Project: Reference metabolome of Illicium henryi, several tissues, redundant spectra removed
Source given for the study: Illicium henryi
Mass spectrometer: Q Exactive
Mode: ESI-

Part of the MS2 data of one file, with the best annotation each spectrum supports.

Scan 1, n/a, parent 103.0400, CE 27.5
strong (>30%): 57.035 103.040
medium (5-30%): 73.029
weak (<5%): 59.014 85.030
Ion formula C4H7O3-; adduct and structure open.
Assigned peaks: 57.035: C3H5O- (loss of CH2O2); 73.029: C3H5O2- (loss of CH2O); 103.040: precursor

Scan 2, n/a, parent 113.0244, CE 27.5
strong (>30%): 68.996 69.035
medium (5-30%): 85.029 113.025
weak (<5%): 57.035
C5H5O3-; most likely C5H6O3 as [M-H]-. No structure assigned.
Candidates for C5H6O3 [M-H]-, with the chance of each: Methylsuccinic anhydride, CC1CC(=O)OC1=O 0.12; CC1OC(=O)C=C1O 0.03; not listed 0.85
Assigned peaks: 69.035: C4H5O- (loss of CO2); 85.029: C4H5O2- (loss of CO); 113.025: precursor

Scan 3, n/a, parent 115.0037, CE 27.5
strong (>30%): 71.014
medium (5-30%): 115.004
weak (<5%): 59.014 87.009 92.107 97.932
C4H3O4-; most likely C4H4O4 as [M-H]-. No structure assigned.
Candidates for C4H4O4 [M-H]-, with the chance of each: Fumaric acid, O=C(O)C=CC(=O)O 0.31; 3-hydroxy-4-oxobut-2-enoic acid, O=CC(O)=CC(=O)O 0.11; not listed 0.58
Assigned peaks: 71.014: C3H3O2- (loss of CO2); 115.004: precursor

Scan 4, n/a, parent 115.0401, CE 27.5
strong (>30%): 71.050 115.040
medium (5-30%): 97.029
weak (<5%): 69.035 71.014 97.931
Ion formula C5H7O3-; adduct and structure open.
Assigned peaks: 71.050: C4H7O- (loss of CO2); 97.029: C5H5O2- (loss of H2O); 115.040: precursor

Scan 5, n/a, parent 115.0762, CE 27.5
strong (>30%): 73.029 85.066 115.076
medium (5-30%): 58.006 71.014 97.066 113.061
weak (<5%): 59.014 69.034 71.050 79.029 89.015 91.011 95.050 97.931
C6H11O2-; most likely C6H12O2 as [M-H]-. No structure assigned.
Candidates for C6H12O2 [M-H]-, with the chance of each: 1-hydroxy-4-methylpentan-2-one, CC(C)CC(=O)CO 0.24; 1-(hydroxymethyl)-3-methylcyclobutan-1-ol, CC1CC(O)(CO)C1 0.07; 2,2,3-trimethylcyclopropane-1,1-diol, CC1C(C)(C)C1(O)O 0.04; 1-(hydroxymethyl)-2,2-dimethylcyclopropan-1-ol, CC1(C)CC1(O)CO 0.04; not listed 0.61
Assigned peaks: 69.034: C4H5O- (loss of C2H6O); 71.014: C3H3O2- (loss of C3H8); 71.050: C4H7O- (loss of C2H4O); 73.029: C3H5O2- (loss of C3H6); 85.066: C5H9O- (loss of CH2O); 97.066: C6H9O- (loss of H2O); 115.076: precursor

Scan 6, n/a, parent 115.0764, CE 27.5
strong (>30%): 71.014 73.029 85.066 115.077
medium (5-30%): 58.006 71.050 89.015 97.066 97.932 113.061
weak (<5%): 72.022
C6H11O2-; most likely C6H12O2 as [M-H]-. No structure assigned.
Candidates for C6H12O2 [M-H]-, with the chance of each: 1-hydroxy-4-methylpentan-2-one, CC(C)CC(=O)CO 0.24; 1-(hydroxymethyl)-3-methylcyclobutan-1-ol, CC1CC(O)(CO)C1 0.07; 2,2,3-trimethylcyclopropane-1,1-diol, CC1C(C)(C)C1(O)O 0.04; 1-(hydroxymethyl)-2,2-dimethylcyclopropan-1-ol, CC1(C)CC1(O)CO 0.04; not listed 0.61
Assigned peaks: 71.014: C3H3O2- (loss of C3H8); 71.050: C4H7O- (loss of C2H4O); 73.029: C3H5O2- (loss of C3H6); 85.066: C5H9O- (loss of CH2O); 97.066: C6H9O- (loss of H2O); 115.077: precursor

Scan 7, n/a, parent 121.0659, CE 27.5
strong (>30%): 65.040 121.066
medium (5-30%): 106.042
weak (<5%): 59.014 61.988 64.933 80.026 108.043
Ion formula C8H9O-; adduct and structure open.
Assigned peaks: 65.040: C5H5- (loss of C3H4O); 106.042: C7H6O-•; 121.066: precursor

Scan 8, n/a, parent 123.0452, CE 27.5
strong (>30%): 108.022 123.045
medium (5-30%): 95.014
C7H7O2-; most likely C7H8O2 as [M-H]-. No structure assigned.
Candidates for C7H8O2 [M-H]-, with the chance of each: Guaiacol, COc1ccccc1O 0.16; 4-Methoxyphenol, COc1ccc(O)cc1 0.09; 3-methoxyphenol, COc1cccc(O)c1 0.04; 4-Methylcatechol, Cc1ccc(O)c(O)c1 0.03; not listed 0.68
Assigned peaks: 95.014: C5H3O2- (loss of C2H4); 108.022: C6H4O2-•; 123.045: precursor
